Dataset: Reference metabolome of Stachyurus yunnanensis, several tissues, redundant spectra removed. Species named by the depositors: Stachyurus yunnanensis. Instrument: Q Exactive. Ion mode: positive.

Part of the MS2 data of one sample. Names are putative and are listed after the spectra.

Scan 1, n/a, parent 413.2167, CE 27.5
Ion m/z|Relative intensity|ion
67.0550|27|C5H7+
69.0706|48|C5H9+
81.0705|47|C6H9+
93.0704|46|C7H9+
95.0860|49|C7H11+
105.0703|46|C8H9+
107.0858|43|C8H11+
109.1015|55|C8H13+
119.0858|36|C9H11+
121.1014|30|C9H13+
145.1012|54|C11H13+
159.1167|30|C12H15+
173.0961|31|C12H13O+
177.1274|43|C12H17O+
205.1585|30|C14H21O+
233.1534|100|C15H21O2+
251.1638|95|C15H23O3+
395.2939|42|
Scan 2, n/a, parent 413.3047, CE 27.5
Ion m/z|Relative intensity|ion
67.0550|31|C5H7+
69.0706|38|C5H9+
79.0548|15|C6H7+
81.0705|41|C6H9+
91.0547|16|C7H7+
93.0703|31|C7H9+
95.0859|53|C7H11+
105.0702|30|C8H9+
107.0858|30|C8H11+
109.1014|74|C8H13+
119.0857|24|C9H11+
121.1013|24|C9H13+
145.1011|16|C11H13+
161.1324|29|C12H17+
175.1116|15|C12H15O+
179.1428|22|C12H19O+
395.2941|32|C27H39O2+
413.3043|100|precursor
Scan 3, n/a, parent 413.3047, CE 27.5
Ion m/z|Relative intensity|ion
69.0706|100|C5H9+
79.0548|17|C6H7+
81.0705|49|C6H9+
93.0704|20|C7H9+
95.0860|42|C7H11+
97.0652|89|C6H9O+
99.0808|31|
105.0703|19|C8H9+
107.0857|18|C8H11+
119.0856|18|C9H11+
133.1010|17|C10H13+
145.1010|19|C11H13+
147.1166|22|C11H15+
269.1892|19|C19H25O+
287.2005|21|
299.2366|19|C21H31O+
395.2935|33|C27H39O2+
413.3040|100|precursor
Scan 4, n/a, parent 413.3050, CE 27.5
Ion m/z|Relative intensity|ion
69.0706|12|C5H9+
81.0705|8|C6H9+
93.0703|9|C7H9+
95.0860|13|C7H11+
105.0704|9|C8H9+
119.0858|7|C9H11+
131.0856|9|C10H11+
143.0855|7|C11H11+
145.1011|11|C11H13+
157.1013|7|C12H13+
175.1117|8|C12H15O+
257.1899|8|C18H25O+
267.1746|10|C19H23O+
285.1847|68|C19H25O2+
286.1897|7|
395.2941|100|C27H39O2+
396.2980|8|
413.3046|68|precursor
Scan 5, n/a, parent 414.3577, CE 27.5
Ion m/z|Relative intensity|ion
55.0550|14|C4H7+
57.0707|9|C4H9+
69.0709|19|C5H9+
71.0864|9|C5H11+
83.0862|20|C6H11+
85.1017|5|C6H13+
91.0548|9|C7H7+
93.0711|4|
95.0861|5|C7H11+
97.1017|17|C7H13+
102.0556|6|C4H8NO2+
104.0710|62|C4H10NO2+
111.0720|4|
111.1173|9|C8H15+
119.0858|100|C9H11+
202.9654|4|
275.2718|4|
396.3471|12|C24H46NO3+
Scan 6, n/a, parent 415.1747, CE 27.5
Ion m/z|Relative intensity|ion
91.0544|28|C7H7+
129.0701|35|C10H9+
131.0855|49|C10H11+
137.0596|61|C8H9O2+
141.0697|37|C11H9+
151.0751|20|C9H11O2+
157.0645|28|C11H9O+
159.0802|31|C11H11O+
161.0595|30|C10H9O2+
162.0674|21|C10H10O2+•
174.0675|71|C11H10O2+•
189.0908|88|C12H13O2+
201.0905|37|C13H13O2+
213.0911|18|C14H13O2+
219.1012|100|C13H15O3+
273.1124|38|C16H17O4+
397.1638|46|C23H25O6+
415.1761|60|precursor
Scan 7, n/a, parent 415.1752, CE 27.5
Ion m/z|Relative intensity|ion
91.0546|24|C7H7+
95.0859|19|C7H11+
129.0700|36|C10H9+
131.0856|45|C10H11+
137.0597|47|C8H9O2+
141.0696|30|C11H9+
151.0756|21|C9H11O2+
157.0647|24|C11H9O+
159.0805|26|C11H11O+
161.0595|19|C10H9O2+
162.0677|20|C10H10O2+•
174.0675|69|C11H10O2+•
189.0909|77|C12H13O2+
201.0912|31|C13H13O2+
219.1014|100|C13H15O3+
273.1119|31|C16H17O4+
397.1644|36|C23H25O6+
415.1753|60|precursor
Scan 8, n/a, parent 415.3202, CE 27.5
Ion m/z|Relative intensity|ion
67.0550|37|C5H7+
69.0706|50|C5H9+
81.0705|43|C6H9+
91.0547|18|
93.0703|25|C7H9+
95.0859|50|C7H11+
105.0702|30|C8H9+
107.0858|25|C8H11+
109.1014|98|C8H13+
119.0857|16|C9H11+
131.0856|16|C10H11+
133.1014|19|C10H13+
145.1010|24|C11H13+
157.1011|20|C12H13+
159.1167|20|C12H15+
379.2991|31|C27H39O+
397.3094|100|C27H41O2+
415.3196|41|precursor
Scan 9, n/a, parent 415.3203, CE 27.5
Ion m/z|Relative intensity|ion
67.0550|27|C5H7+
69.0706|47|
81.0704|45|C6H9+
91.0543|26|C7H7+
93.0703|30|C7H9+
95.0860|62|C7H11+
105.0701|43|C8H9+
107.0859|22|C8H11+
109.1014|30|C8H13+
121.1014|22|C9H13+
131.0854|23|C10H11+
133.1012|35|C10H13+
145.1012|29|C11H13+
157.1012|29|C12H13+
253.1949|43|C19H25+
379.2991|37|C27H39O+
397.3100|60|C27H41O2+
415.3198|100|precursor
Scan 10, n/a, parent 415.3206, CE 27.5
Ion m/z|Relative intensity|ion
67.0549|17|C5H7+
69.0706|26|C5H9+
81.0705|20|C6H9+
93.0704|15|C7H9+
95.0860|31|C7H11+
105.0702|16|C8H9+
107.0858|14|C8H11+
109.1014|36|C8H13+
119.0856|11|C9H11+
133.1012|11|C10H13+
145.1011|11|C11H13+
147.1167|11|C11H15+
159.1167|12|C12H15+
285.1845|17|C19H25O2+
286.1922|34|C19H26O2+•
379.2993|20|C27H39O+
397.3096|100|C27H41O2+
415.3202|38|precursor
Scan 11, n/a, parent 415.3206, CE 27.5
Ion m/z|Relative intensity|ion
67.0549|9|C5H7+
69.0706|23|C5H9+
79.0549|10|C6H7+
81.0705|44|C6H9+
93.0704|17|C7H9+
95.0860|33|C7H11+
99.0809|17|C6H11O+
105.0702|12|C8H9+
107.0858|19|C8H11+
109.1014|15|C8H13+
121.1013|12|C9H13+
127.1118|13|C8H15O+
131.0856|9|C10H11+
147.1167|9|C11H15+
149.1324|9|C11H17+
287.2001|10|C19H27O2+
397.3105|17|C27H41O2+
415.3201|100|precursor
Scan 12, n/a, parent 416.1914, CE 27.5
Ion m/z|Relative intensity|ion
91.0547|4|
105.0702|17|C8H9+
131.0856|2|
133.1012|100|C10H13+
134.1045|4|
167.0704|3|
181.0495|2|
Scan 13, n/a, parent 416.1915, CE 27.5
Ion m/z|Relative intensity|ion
91.0547|4|
105.0702|16|C8H9+
131.0856|2|
133.1012|100|C10H13+
134.1045|3|
167.0702|4|
Scan 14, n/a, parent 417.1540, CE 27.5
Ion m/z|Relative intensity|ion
65.0393|7|C5H5+
103.0545|22|C8H7+
107.0493|7|C7H7O+
117.0700|7|C9H9+
118.0413|6|
123.0441|8|C7H7O2+
131.0490|20|C9H7O+
145.0646|9|C10H9O+
148.0516|14|C9H8O2+•
163.0751|22|C10H11O2+
167.0701|100|C9H11O3+
171.0652|6|C8H11O4+
173.0596|16|C11H9O2+
181.0492|74|C9H9O4+
191.0700|69|C11H11O3+
233.0804|10|C13H13O4+
387.1432|13|C21H23O7+
417.1536|27|precursor
Scan 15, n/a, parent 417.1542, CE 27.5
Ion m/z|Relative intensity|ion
103.0547|11|C8H7+
107.0495|6|C7H7O+
115.0544|5|C9H7+
117.0701|6|C9H9+
123.0443|7|C7H7O2+
131.0492|9|C9H7O+
145.0648|8|C10H9O+
148.0518|7|
155.0601|5|
163.0754|10|C10H11O2+
167.0703|100|C9H11O3+
173.0598|15|C11H9O2+
181.0495|54|C9H9O4+
191.0702|31|C11H11O3+
205.0857|4|C12H13O3+
233.0811|9|C13H13O4+
387.1432|12|C21H23O7+
417.1544|23|precursor
Scan 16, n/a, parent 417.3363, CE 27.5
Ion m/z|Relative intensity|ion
67.0550|26|C5H7+
69.0707|17|C5H9+
79.0549|14|C6H7+
81.0705|38|C6H9+
93.0704|17|C7H9+
95.0860|23|C7H11+
99.0809|15|C6H11O+
105.0703|24|C8H9+
107.0858|21|C8H11+
109.1015|100|C8H13+
127.1118|24|C8H15O+
133.1011|20|C10H13+
167.0702|92|C9H11O3+
181.0495|38|
191.0704|14|C11H11O3+
381.3149|16|C27H41O+
399.3254|49|C27H43O2+
417.3368|17|precursor
Scan 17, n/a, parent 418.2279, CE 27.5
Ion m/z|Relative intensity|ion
69.0343|4|
81.0341|2|
85.0290|13|C4H5O2+
89.0602|81|C4H9O2+
97.0289|7|C5H5O2+
105.0187|3|
107.0706|3|
109.0288|3|
127.0389|6|C6H7O3+
133.0859|44|C6H13O3+
135.0440|8|C8H7O2+
139.0390|4|
163.0391|3|
171.0654|2|
177.1119|8|C8H17O4+
195.1232|3|
239.1485|100|C10H23O6+
240.1522|4|
Scan 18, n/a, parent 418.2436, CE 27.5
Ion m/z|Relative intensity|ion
70.0505|19|
70.0541|16|
83.0859|14|C6H11+
105.0702|13|C8H9+
119.0859|11|C9H11+
131.0860|11|C10H11+
161.1324|15|C12H17+
171.1170|22|C13H15+
189.1279|46|C13H17O+
199.1114|12|C14H15O+
217.1222|100|C14H17O2+
249.1476|31|
277.1431|63|
281.1737|21|
309.1676|28|
341.1950|44|C18H29O6+
369.1917|18|C19H29O7+
Scan 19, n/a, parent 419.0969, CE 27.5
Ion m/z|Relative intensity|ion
285.0033|4|
300.0261|5|
303.0130|5|
328.0208|10|
329.0281|5|
331.0086|9|
343.0444|11|C17H11O8+
346.0312|10|C16H10O9+•
356.0152|5|
359.0020|9|
361.0549|12|C17H13O9+
371.0392|6|C18H11O9+
374.0260|6|
375.0706|17|C18H15O9+
389.0497|65|C18H13O10+
390.0533|4|
404.0733|42|C19H16O10+•
419.0966|100|precursor
Scan 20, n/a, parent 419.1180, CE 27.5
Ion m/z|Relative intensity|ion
69.0342|35|C4H5O+
81.0341|41|C5H5O+
85.0290|100|C4H5O2+
87.0082|46|C3H3O3+
97.0288|40|C5H5O2+
105.0185|27|C3H5O4+
107.0494|31|C7H7O+
109.0287|41|C6H5O2+
111.0442|25|C6H7O2+
127.0390|63|C6H7O3+
139.0388|51|C7H7O3+
145.0495|25|C6H9O4+
159.0287|25|C6H7O5+
163.0392|34|C9H7O3+
171.0650|56|C8H11O4+
195.0649|39|C10H11O4+
213.0755|23|C10H13O5+
279.0865|26|C14H15O6+

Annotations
1 (413.2167): C21H33O8+; most likely C21H32O8 as [M+H]+. No structure assigned.
2 (413.3047): The ion is C27H41O3+.
3 (413.3047): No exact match. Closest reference: Tigogenin, CC1CCC2(OC1)OC1CC3C4CCC5CC(O)CCC5(C)C4CCC3(C)C1C2C ([M+H-H2O]+ 399.3258), shifted by +13.9793 (+O -H2). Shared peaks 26, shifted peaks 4. That gives C27H41O3+. The scaffold is a hypothesis.
4 (413.3050): The ion is C27H41O3+. Likely class: Steroids and steroid derivatives.
Possible structures for C27H40O3 [M+H]+ (probability): Calcipotriol, C=C1C(=CC=C2CCCC3(C)C2CCC3C(C)C=CC(O)C2CC2)CC(O)CC1O, p=0.09; CC(C)CC=CC(C)C1CCC2(O)C3=CC(=O)C4CC(=O)CCC4(C)C3CCC12C (in silico), p=0.05; something else, p=0.86
5 (414.3577): The ion is C24H48NO4+.
6 (415.1747): The ion is C23H27O7+.
7 (415.1752): The ion is C23H27O7+.
8 (415.3202): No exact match. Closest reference: cholestan-6-oxo-3,5-diol (LMST01010126), CC(C)CCCC(C)C1CCC2C3CC(=O)C4(O)CC(O)CCC4(C)C3CCC12C ([M+H-H2O]+ 401.3414), shifted by +13.9793 (+O -H2). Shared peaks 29, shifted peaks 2. Ion formula C27H43O3+. Treat the relationship as a lead only.
9 (415.3203): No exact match. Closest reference: 9-acetyl-17-hydroxy-10,14-dimethyl-20-oxahexacyclo[11.9.0.0<2,10>.0<4,9>.0<14, 19>.0<19,21>]docosane, CC(=O)C12CCCCC1CC1C3CC4OC45CC(O)CCC5(C)C3CCC12C ([M+H]+ 387.2894), shifted by +28.0313 (+C2H4). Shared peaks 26, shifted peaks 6. That gives C27H42O3 ([M+H]+). The link is tentative.
10 (415.3206): C27H43O3+; most likely C27H46O5 as [M+H-2H2O]+. No structure assigned.
11 (415.3206): The ion is C27H43O3+.
12 (416.1914): C19H30NO9+; most likely C19H26O9 as [M+NH4]+. No structure assigned.
Possible structures for C19H26O9 [M+NH4]+ (probability): CC(C)c1ccc(COC2OC(COC(=O)CC(=O)O)C(O)C(O)C2O)cc1 (in silico), p=0.16; something else, p=0.84
13 (416.1915): C19H30NO9+; most likely C19H26O9 as [M+NH4]+. No structure assigned.
Possible structures for C19H26O9 [M+NH4]+ (probability): CC(C)c1ccc(COC2OC(COC(=O)CC(=O)O)C(O)C(O)C2O)cc1 (in silico), p=0.16; something else, p=0.84
14 (417.1540): The ion is C22H25O8+.
15 (417.1542): The ion is C22H25O8+.
16 (417.3363): The ion is C27H45O3+. Likely class: Steroids and steroid derivatives.
17 (418.2279): C16H36NO11+; most likely C16H32O11 as [M+NH4]+. No structure assigned.
Possible structures for C16H32O11 [M+NH4]+ (probability): OCCOCCOCCOCCOCCOC1OC(CO)C(O)C(O)C1O (in silico), p=0.20; something else, p=0.80
18 (418.2436): C20H36NO8+; most likely C20H32O8 as [M+NH4]+. No structure assigned.
19 (419.0969): The ion is C20H19O10+.
20 (419.1180): The ion is C17H23O12+.
